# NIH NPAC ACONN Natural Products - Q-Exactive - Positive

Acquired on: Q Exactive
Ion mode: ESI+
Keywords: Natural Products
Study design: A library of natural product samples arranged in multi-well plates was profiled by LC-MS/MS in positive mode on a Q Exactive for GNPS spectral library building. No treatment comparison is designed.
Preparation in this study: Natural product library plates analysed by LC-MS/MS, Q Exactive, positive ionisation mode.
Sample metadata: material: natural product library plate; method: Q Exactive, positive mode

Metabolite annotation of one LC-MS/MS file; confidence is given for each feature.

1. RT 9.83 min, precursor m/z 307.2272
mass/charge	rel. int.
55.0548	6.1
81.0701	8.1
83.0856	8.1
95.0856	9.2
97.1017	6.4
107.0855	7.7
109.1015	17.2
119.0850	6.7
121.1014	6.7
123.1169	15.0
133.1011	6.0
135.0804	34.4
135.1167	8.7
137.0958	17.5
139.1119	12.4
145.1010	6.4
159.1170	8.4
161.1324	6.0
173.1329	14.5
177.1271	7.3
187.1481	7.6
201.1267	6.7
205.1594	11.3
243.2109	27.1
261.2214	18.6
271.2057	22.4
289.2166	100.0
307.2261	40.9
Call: Composition C19H31O3+; not identified further.
Peaks: 55.0548 C4H7+; 81.0701 C6H9+; 83.0856 C6H11+; 95.0856 C7H11+; 97.1017 C7H13+; 107.0855 C8H11+; 109.1015 C8H13+ (loss of C11H18O3); 119.0850 C9H11+ (loss of C10H20O3); 121.1014 C9H13+ (loss of C10H18O3); 123.1169 C9H15+ (loss of C10H16O3); 133.1011 C10H13+ (loss of C9H18O3); 135.0804 C9H11O+ (loss of C10H20O2); 135.1167 C10H15+ (loss of C9H16O3); 137.0958 C9H13O+ (loss of C10H18O2); 139.1119 C9H15O+ (loss of C10H16O2); 145.1010 C11H13+ (loss of C8H18O3); 159.1170 C12H15+ (loss of C7H16O3); 161.1324 C12H17+ (loss of C7H14O3); 173.1329 C13H17+ (loss of C6H14O3); 177.1271 C12H17O+ (loss of C7H14O2); 187.1481 C14H19+ (loss of C5H12O3); 205.1594 C14H21O+ (loss of C5H10O2); 243.2109 C18H27+ (loss of CH2O2 + H2O); 261.2214 C18H29O+ (loss of CH2O2); 271.2057 C19H27O+ (loss of 2 H2O); 289.2166 C19H29O2+ (loss of H2O); 307.2261 C19H31O3+ precursor

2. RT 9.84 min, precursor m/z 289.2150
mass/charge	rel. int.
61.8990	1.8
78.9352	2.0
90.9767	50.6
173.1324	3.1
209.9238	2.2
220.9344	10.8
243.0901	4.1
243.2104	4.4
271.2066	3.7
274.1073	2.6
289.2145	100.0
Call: No confident match or formula.

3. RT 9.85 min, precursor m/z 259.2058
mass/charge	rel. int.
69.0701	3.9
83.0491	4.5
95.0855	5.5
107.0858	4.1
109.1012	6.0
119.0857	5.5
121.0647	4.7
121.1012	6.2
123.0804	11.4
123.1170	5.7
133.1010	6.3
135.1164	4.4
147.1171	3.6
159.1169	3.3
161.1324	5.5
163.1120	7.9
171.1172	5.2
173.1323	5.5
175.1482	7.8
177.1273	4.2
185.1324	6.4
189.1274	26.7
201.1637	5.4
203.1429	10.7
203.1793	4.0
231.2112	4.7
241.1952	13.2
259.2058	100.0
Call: Composition C18H27O+; not identified further.
Peaks: 69.0701 C5H9+ (loss of C13H18O); 83.0491 C5H7O+ (loss of C13H20); 95.0855 C7H11+ (loss of C11H16O); 107.0858 C8H11+ (loss of C10H16O); 109.1012 C8H13+ (loss of C10H14O); 119.0857 C9H11+ (loss of C9H16O); 121.0647 C8H9O+ (loss of C10H18); 121.1012 C9H13+ (loss of C9H14O); 123.0804 C8H11O+ (loss of C10H16); 123.1170 C9H15+ (loss of C9H12O); 133.1010 C10H13+ (loss of C8H14O); 135.1164 C10H15+ (loss of C8H12O); 147.1171 C11H15+ (loss of C7H12O); 159.1169 C12H15+ (loss of C6H12O); 161.1324 C12H17+ (loss of C6H10O); 163.1120 C11H15O+ (loss of C7H12); 171.1172 C13H15+ (loss of C5H12O); 173.1323 C13H17+ (loss of C5H10O); 175.1482 C13H19+ (loss of C5H8O); 177.1273 C12H17O+ (loss of C6H10); 185.1324 C14H17+ (loss of C4H10O); 189.1274 C13H17O+ (loss of C5H10); 201.1637 C15H21+ (loss of C3H6O); 203.1429 C14H19O+ (loss of C4H8); 203.1793 C15H23+ (loss of C3H4O); 231.2112 C17H27+ (loss of CO); 241.1952 C18H25+ (loss of H2O); 259.2058 C18H27O+ precursor

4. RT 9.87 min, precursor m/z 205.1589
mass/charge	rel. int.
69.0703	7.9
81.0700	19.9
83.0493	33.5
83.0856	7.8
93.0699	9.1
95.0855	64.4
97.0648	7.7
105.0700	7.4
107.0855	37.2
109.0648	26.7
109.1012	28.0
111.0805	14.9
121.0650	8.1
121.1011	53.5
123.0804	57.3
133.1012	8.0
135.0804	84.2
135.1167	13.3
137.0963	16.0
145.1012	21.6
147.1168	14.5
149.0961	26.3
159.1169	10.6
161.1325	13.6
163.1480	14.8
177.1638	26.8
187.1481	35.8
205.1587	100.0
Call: Composition C14H21O+; not identified further.
Peaks: 69.0703 C5H9+ (loss of C9H12O); 81.0700 C6H9+ (loss of C8H12O); 83.0493 C5H7O+ (loss of C9H14); 83.0856 C6H11+ (loss of C8H10O); 93.0699 C7H9+ (loss of C7H12O); 95.0855 C7H11+ (loss of C7H10O); 97.0648 C6H9O+ (loss of C8H12); 105.0700 C8H9+ (loss of C6H12O); 107.0855 C8H11+ (loss of C6H10O); 109.0648 C7H9O+ (loss of C7H12); 109.1012 C8H13+ (loss of C6H8O); 111.0805 C7H11O+ (loss of C7H10); 121.0650 C8H9O+ (loss of C6H12); 121.1011 C9H13+ (loss of C5H8O); 123.0804 C8H11O+ (loss of C6H10); 133.1012 C10H13+ (loss of C4H8O); 135.0804 C9H11O+ (loss of C5H10); 135.1167 C10H15+ (loss of C4H6O); 137.0963 C9H13O+ (loss of C5H8); 145.1012 C11H13+ (loss of C3H8O); 147.1168 C11H15+ (loss of C3H6O); 149.0961 C10H13O+ (loss of C4H8); 159.1169 C12H15+ (loss of C2H6O); 161.1325 C12H17+ (loss of C2H4O); 163.1480 C12H19+ (loss of C2H2O); 177.1638 C13H21+ (loss of CO); 187.1481 C14H19+ (loss of H2O); 205.1587 C14H21O+ precursor

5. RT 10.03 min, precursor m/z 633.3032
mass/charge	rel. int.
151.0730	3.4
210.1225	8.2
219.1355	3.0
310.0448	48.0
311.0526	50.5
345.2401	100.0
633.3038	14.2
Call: Likely formula C35H46O9 ([M+Na]+, ion C35H46NaO9+). Class: Prenol lipids.
Peaks: 310.0448 C15H11NaO6+•; 311.0526 C15H12NaO6+; 345.2401 C20H34NaO3+; 633.3038 C35H46NaO9+ precursor
Possible structures for C35H46O9 [M+Na]+ (probability): Asperphenalenone M, CC(=CCC1(O)C(=O)c2c(O)cc(C)c3c(O)c(C)c(O)c(c23)C1=O)CCC=C(C)CCC(O)C1(C)CCC(C(C)(C)O)O1, p=0.11; Asperphenalenone E, CC(=CCCC(C)=CCC1(O)C(=O)c2c(O)cc(C)c3c(O)c(C)c(O)c(c23)C1=O)CCC=C(CO)CCC(O)C(C)(C)O, p=0.09; none of these, p=0.80

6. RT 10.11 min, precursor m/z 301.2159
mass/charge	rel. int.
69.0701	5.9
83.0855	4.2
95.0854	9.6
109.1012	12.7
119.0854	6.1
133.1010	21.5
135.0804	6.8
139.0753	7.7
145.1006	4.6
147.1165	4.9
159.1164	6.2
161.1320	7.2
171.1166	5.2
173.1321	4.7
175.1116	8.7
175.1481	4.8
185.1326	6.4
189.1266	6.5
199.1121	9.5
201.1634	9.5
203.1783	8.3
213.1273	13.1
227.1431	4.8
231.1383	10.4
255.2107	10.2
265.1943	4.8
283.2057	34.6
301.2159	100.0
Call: Composition C20H29O2+; not identified further.
Peaks: 69.0701 C5H9+; 83.0855 C6H11+; 95.0854 C7H11+; 109.1012 C8H13+ (loss of C12H16O2); 119.0854 C9H11+ (loss of C11H18O2); 133.1010 C10H13+ (loss of C10H16O2); 135.0804 C9H11O+ (loss of C11H18O); 139.0753 C8H11O2+ (loss of C12H18); 145.1006 C11H13+ (loss of C9H16O2); 147.1165 C11H15+ (loss of C9H14O2); 159.1164 C12H15+ (loss of C8H14O2); 161.1320 C12H17+ (loss of C8H12O2); 171.1166 C13H15+ (loss of C7H14O2); 173.1321 C13H17+ (loss of C7H12O2); 175.1116 C12H15O+ (loss of C8H14O); 175.1481 C13H19+ (loss of C7H10O2); 185.1326 C14H17+ (loss of C6H12O2); 189.1266 C13H17O+ (loss of C7H12O); 199.1121 C14H15O+ (loss of C6H14O); 201.1634 C15H21+ (loss of C5H8O2); 213.1273 C15H17O+ (loss of C5H12O); 227.1431 C16H19O+ (loss of C4H10O); 231.1383 C15H19O2+ (loss of C5H10); 255.2107 C19H27+ (loss of CH2O2); 265.1943 C20H25+ (loss of 2 H2O); 283.2057 C20H27O+ (loss of H2O); 301.2159 C20H29O2+ precursor

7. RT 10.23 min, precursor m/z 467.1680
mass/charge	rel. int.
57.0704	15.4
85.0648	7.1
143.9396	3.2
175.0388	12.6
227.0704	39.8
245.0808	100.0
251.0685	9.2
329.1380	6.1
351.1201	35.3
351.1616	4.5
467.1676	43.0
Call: Composition C24H28NaO8+; not identified further. Class: Coumarins and derivatives.
Peaks: 57.0704 C4H9+; 85.0648 C5H9O+; 175.0388 C10H7O3+; 227.0704 C14H11O3+; 245.0808 C14H13O4+; 251.0685 C14H12NaO3+; 329.1380 C19H21O5+ (loss of C5H7NaO3); 351.1201 C19H20NaO5+ (loss of C5H8O3); 467.1676 C24H28NaO8+ precursor

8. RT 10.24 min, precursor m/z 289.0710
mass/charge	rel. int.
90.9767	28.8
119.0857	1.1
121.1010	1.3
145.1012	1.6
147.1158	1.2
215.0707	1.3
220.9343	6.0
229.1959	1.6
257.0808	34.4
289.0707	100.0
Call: Unassigned.

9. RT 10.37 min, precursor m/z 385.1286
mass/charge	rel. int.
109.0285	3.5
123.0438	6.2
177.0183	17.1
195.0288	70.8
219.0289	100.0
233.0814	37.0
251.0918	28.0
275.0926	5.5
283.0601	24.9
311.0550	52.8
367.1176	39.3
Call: Composition C21H21O7+; not identified further. Class: Isoflavonoids.
Peaks: 123.0438 C7H7O2+; 177.0183 C9H5O4+; 195.0288 C9H7O5+ (loss of C12H14O2); 219.0289 C11H7O5+ (loss of C10H14O2); 233.0814 C13H13O4+ (loss of C8H8O3); 251.0918 C13H15O5+ (loss of C8H6O2); 283.0601 C16H11O5+ (loss of C5H10O2); 311.0550 C17H11O6+ (loss of C4H10O); 367.1176 C21H19O6+ (loss of H2O)

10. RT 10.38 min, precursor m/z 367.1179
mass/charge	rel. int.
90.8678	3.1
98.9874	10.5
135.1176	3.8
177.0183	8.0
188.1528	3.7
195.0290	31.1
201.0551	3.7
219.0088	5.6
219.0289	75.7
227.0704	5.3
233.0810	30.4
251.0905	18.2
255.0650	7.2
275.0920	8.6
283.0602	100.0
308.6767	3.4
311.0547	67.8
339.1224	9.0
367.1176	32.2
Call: Tentative composition C21H19O6+. May be an in-source fragment of 9.
Peaks: 177.0183 C9H5O4+ (loss of C12H14O2); 195.0290 C9H7O5+ (loss of C12H12O); 219.0289 C11H7O5+ (loss of C10H12O); 227.0704 C14H11O3+ (loss of C7H8O3); 233.0810 C13H13O4+ (loss of C8H6O2); 251.0905 C13H15O5+ (loss of C8H4O); 255.0650 C15H11O4+ (loss of C6H8O2); 275.0920 C15H15O5+ (loss of C6H4O); 283.0602 C16H11O5+ (loss of C5H8O); 311.0547 C17H11O6+ (loss of C4H8); 339.1224 C20H19O5+ (loss of CO); 367.1176 C21H19O6+ precursor

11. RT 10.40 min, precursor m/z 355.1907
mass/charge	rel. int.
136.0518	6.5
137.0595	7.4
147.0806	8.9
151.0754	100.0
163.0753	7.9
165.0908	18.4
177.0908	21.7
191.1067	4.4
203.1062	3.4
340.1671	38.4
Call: Composition C22H27O4+; not identified further.
Peaks: 137.0595 C8H9O2+; 147.0806 C10H11O+; 151.0754 C9H11O2+; 163.0753 C10H11O2+ (loss of C12H16O2); 165.0908 C10H13O2+ (loss of C12H14O2); 177.0908 C11H13O2+ (loss of C11H14O2); 191.1067 C12H15O2+ (loss of C10H12O2); 340.1671 C21H24O4+•

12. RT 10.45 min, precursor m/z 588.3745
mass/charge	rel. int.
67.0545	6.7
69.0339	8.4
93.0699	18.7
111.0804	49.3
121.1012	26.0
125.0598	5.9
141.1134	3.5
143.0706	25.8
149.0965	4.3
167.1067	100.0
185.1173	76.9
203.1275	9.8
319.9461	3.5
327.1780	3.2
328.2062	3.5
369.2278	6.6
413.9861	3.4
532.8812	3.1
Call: Likely formula C30H50O10 ([M+NH4]+, ion C30H54NO10+). Class: Carboxylic acids and derivatives.
Peaks: 67.0545 C5H7+; 69.0339 C4H5O+; 93.0699 C7H9+; 111.0804 C7H11O+; 121.1012 C9H13+; 125.0598 C7H9O2+; 143.0706 C7H11O3+; 149.0965 C10H13O+; 167.1067 C10H15O2+; 185.1173 C10H17O3+; 203.1275 C10H19O4+; 369.2278 C20H33O6+
Possible structures for C30H50O10 [M+NH4]+ (probability): CC(O)CC1CCC(C(C)C(=O)OC(C)CC2CCC(C(C)C(=O)OC(C)CC3CCC(C(C)C(=O)O)O3)O2)O1 (in silico), p=0.22; none of these, p=0.78

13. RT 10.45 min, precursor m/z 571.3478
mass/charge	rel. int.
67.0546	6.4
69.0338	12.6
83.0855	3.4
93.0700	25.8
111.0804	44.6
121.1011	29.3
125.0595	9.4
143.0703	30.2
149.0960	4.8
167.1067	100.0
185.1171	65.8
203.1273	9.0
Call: Composition C30H51O10+; not identified further. Class: Carboxylic acids and derivatives.
Peaks: 67.0546 C5H7+; 69.0338 C4H5O+; 93.0700 C7H9+; 111.0804 C7H11O+; 121.1011 C9H13+; 125.0595 C7H9O2+; 143.0703 C7H11O3+; 149.0960 C10H13O+; 167.1067 C10H15O2+; 185.1171 C10H17O3+; 203.1273 C10H19O4+

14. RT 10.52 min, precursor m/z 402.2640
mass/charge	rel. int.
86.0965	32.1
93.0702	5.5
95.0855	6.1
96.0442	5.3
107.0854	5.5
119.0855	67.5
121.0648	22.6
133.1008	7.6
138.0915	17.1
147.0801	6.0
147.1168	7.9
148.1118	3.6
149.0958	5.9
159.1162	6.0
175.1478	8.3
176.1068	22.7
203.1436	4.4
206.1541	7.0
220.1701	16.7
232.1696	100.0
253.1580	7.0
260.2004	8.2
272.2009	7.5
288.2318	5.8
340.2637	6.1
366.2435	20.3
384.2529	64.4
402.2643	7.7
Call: Composition C24H36NO4+; not identified further.
Peaks: 86.0965 C5H12N+; 93.0702 C7H9+; 95.0855 C7H11+; 96.0442 C5H6NO+; 107.0854 C8H11+; 119.0855 C9H11+; 121.0648 C8H9O+; 133.1008 C10H13+; 138.0915 C8H12NO+; 147.0801 C10H11O+; 147.1168 C11H15+; 149.0958 C10H13O+; 159.1162 C12H15+; 175.1478 C13H19+; 176.1068 C11H14NO+; 203.1436 C14H19O+ (loss of C10H17NO3); 206.1541 C13H20NO+ (loss of C11H16O3); 220.1701 C14H22NO+ (loss of C10H14O3); 232.1696 C15H22NO+ (loss of C9H14O3); 253.1580 C18H21O+ (loss of C6H15NO3); 260.2004 C17H26NO+ (loss of C7H10O3); 272.2009 C18H26NO+ (loss of C6H10O3); 288.2318 C19H30NO+ (loss of C5H6O3); 340.2637 C23H34NO+ (loss of CH2O3); 366.2435 C24H32NO2+ (loss of 2 H2O); 384.2529 C24H34NO3+ (loss of H2O); 402.2643 C24H36NO4+ precursor

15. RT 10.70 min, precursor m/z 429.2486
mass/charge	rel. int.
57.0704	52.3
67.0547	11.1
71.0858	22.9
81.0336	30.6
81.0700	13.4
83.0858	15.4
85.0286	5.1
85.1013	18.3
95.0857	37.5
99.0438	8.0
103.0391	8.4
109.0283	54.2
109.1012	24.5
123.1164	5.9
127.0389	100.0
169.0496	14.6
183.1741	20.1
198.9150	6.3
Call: Composition C22H37O8+; not identified further.
Peaks: 57.0704 C4H9+; 67.0547 C5H7+; 71.0858 C5H11+; 81.0336 C5H5O+; 81.0700 C6H9+; 83.0858 C6H11+; 85.0286 C4H5O2+; 85.1013 C6H13+; 95.0857 C7H11+; 99.0438 C5H7O2+; 103.0391 C4H7O3+; 109.0283 C6H5O2+; 109.1012 C8H13+; 123.1164 C9H15+; 127.0389 C6H7O3+; 169.0496 C8H9O4+; 183.1741 C12H23O+

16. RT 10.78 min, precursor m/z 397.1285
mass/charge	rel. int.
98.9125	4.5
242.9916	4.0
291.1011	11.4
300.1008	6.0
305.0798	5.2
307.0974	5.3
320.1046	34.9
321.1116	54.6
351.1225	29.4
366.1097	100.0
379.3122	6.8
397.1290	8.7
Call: Composition C22H21O7+; not identified further.
Peaks: 291.1011 C19H15O3+ (loss of C3H6O4); 305.0798 C19H13O4+ (loss of C3H8O3); 307.0974 C19H15O4+ (loss of C3H6O3); 320.1046 C20H16O4+•; 321.1116 C20H17O4+ (loss of C2H4O3); 351.1225 C21H19O5+ (loss of CH2O2); 366.1097 C21H18O6+•; 397.1290 C22H21O7+ precursor

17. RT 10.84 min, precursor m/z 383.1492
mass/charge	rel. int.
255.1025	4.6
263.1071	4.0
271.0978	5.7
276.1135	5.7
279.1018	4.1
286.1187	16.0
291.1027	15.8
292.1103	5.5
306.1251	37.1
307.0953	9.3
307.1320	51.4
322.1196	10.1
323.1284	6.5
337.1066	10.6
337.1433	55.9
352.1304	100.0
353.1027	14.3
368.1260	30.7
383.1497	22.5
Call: Composition C22H23O6+; not identified further. Class: Lignan lactones.
Peaks: 255.1025 C16H15O3+ (loss of C6H8O3); 263.1071 C18H15O2+ (loss of C4H8O4); 279.1018 C18H15O3+ (loss of C4H8O3); 291.1027 C19H15O3+ (loss of C3H8O3); 306.1251 C20H18O3+•; 307.1320 C20H19O3+ (loss of C2H4O3); 322.1196 C20H18O4+•; 323.1284 C20H19O4+ (loss of C2H4O2); 337.1066 C20H17O5+ (loss of C2H6O); 337.1433 C21H21O4+ (loss of CH2O2); 352.1304 C21H20O5+•; 353.1027 C20H17O6+ (loss of C2H6); 368.1260 C21H20O6+•; 383.1497 C22H23O6+ precursor

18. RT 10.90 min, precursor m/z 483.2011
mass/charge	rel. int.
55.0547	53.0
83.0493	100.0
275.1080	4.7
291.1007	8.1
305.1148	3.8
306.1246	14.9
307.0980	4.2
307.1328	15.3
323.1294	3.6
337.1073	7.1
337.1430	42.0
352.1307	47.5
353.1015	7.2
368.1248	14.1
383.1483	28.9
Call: Composition C27H31O8+; not identified further. This ion alone may not settle the call.
Peaks: 55.0547 C4H7+; 83.0493 C5H7O+; 291.1007 C19H15O3+ (loss of C8H16O5); 306.1246 C20H18O3+•; 307.1328 C20H19O3+ (loss of C7H12O5); 337.1073 C20H17O5+ (loss of C7H14O3); 337.1430 C21H21O4+ (loss of C6H10O4); 352.1307 C21H20O5+•; 353.1015 C20H17O6+ (loss of C7H14O2); 368.1248 C21H20O6+•; 383.1483 C22H23O6+ (loss of C5H8O2)

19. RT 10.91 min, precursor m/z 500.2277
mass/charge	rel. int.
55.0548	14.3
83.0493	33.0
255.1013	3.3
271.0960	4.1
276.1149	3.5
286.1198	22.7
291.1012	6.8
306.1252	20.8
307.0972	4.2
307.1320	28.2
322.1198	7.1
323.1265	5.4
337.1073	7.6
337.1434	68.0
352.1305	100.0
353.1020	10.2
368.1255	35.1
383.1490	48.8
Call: Likely formula C27H30O8 ([M+NH4]+, ion C27H34NO8+).
Peaks: 55.0548 C4H7+; 83.0493 C5H7O+; 271.0960 C16H15O4+; 286.1198 C17H18O4+•; 291.1012 C19H15O3+; 306.1252 C20H18O3+•; 307.0972 C19H15O4+ (loss of C8H19NO4); 307.1320 C20H19O3+ (loss of C7H15NO5); 337.1073 C20H17O5+ (loss of C7H17NO3); 337.1434 C21H21O4+ (loss of C6H13NO4); 352.1305 C21H20O5+•; 353.1020 C20H17O6+ (loss of C7H17NO2); 368.1255 C21H20O6+•; 383.1490 C22H23O6+ (loss of C5H11NO2)
Possible structures for C27H30O8 [M+NH4]+ (probability): CC=C(C)C(=O)OC1c2cc(OC)c(OC)cc2-c2c(ccc(OC)c2OC)CC2C(=O)OCC21, p=0.45; none of these, p=0.55

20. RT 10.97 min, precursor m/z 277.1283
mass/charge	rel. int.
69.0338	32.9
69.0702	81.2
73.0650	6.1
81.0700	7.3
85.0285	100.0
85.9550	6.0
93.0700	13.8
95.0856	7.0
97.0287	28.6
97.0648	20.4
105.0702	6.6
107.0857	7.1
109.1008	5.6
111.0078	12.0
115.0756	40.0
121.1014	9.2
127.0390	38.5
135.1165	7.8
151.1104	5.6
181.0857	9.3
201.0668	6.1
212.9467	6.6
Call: Composition C12H21O7+; not identified further.
Peaks: 69.0338 C4H5O+; 69.0702 C5H9+; 73.0650 C4H9O+; 81.0700 C6H9+ (loss of C6H12O7); 85.0285 C4H5O2+ (loss of C8H16O5); 93.0700 C7H9+ (loss of C5H12O7); 95.0856 C7H11+ (loss of C5H10O7); 97.0287 C5H5O2+ (loss of C7H16O5); 97.0648 C6H9O+ (loss of C6H12O6); 105.0702 C8H9+ (loss of C4H12O7); 107.0857 C8H11+ (loss of C4H10O7); 109.1008 C8H13+ (loss of C4H8O7); 111.0078 C5H3O3+ (loss of C7H18O4); 115.0756 C6H11O2+ (loss of C6H10O5); 121.1014 C9H13+ (loss of C3H8O7); 127.0390 C6H7O3+ (loss of C6H14O4); 135.1165 C10H15+ (loss of C2H6O7); 181.0857 C10H13O3+ (loss of C2H8O4)

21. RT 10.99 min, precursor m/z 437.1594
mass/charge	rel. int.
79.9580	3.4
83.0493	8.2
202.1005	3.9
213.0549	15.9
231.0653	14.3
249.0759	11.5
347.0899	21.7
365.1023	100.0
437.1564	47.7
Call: Likely formula C25H24O7 ([M+H]+, ion C25H25O7+). Class: Isoflavonoids.
Peaks: 83.0493 C5H7O+; 213.0549 C13H9O3+; 231.0653 C13H11O4+; 249.0759 C13H13O5+ (loss of C12H12O2); 365.1023 C21H17O6+ (loss of C4H8O); 437.1564 C25H25O7+ precursor

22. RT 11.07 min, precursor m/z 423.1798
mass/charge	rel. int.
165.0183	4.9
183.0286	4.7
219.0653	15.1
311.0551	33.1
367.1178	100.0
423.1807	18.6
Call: Likely formula C25H26O6 ([M+H]+, ion C25H27O6+).
Peaks: 165.0183 C8H5O4+; 183.0286 C8H7O5+; 219.0653 C12H11O4+; 311.0551 C17H11O6+ (loss of C8H16); 367.1178 C21H19O6+ (loss of C4H8); 423.1807 C25H27O6+ precursor
